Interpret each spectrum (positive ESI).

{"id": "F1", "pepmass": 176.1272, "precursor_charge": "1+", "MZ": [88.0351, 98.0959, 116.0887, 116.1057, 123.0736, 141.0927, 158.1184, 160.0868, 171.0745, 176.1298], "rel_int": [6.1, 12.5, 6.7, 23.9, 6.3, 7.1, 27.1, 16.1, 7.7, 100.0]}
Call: Ion C8H18NO3+, likely [M+H]+ of C8H17NO3; structure open. tR 0.9 min.
Peak formulas, by exact mass: m/z 98.0959 C6H12N+; m/z 116.1057 C6H14NO+; m/z 141.0927 C8H13O2+; m/z 158.1184 C8H16NO2+; m/z 176.1298 C8H18NO3+ precursor

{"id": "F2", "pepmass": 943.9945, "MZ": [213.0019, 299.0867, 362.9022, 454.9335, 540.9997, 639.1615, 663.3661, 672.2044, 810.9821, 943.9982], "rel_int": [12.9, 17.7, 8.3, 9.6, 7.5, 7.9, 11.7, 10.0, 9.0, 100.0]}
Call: Unassigned. tR 1.0 min.

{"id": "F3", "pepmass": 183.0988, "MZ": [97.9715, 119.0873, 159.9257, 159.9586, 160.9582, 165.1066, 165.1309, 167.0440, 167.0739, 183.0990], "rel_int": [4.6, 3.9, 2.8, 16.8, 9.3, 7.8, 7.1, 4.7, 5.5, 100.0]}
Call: Unassigned. tR 1.6 min.

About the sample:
Organism or sample type: Homo sapiens
Mass spectrometer: maXis
Preparation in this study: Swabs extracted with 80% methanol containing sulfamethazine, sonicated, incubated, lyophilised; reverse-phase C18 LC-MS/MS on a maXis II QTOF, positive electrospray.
Sample: extract: 80% methanol; treatment: decomposition of donor body outdoors; clinical group: deceased; material: skin swab; method: reverse phase C18, positive ESI, maXis II
Title: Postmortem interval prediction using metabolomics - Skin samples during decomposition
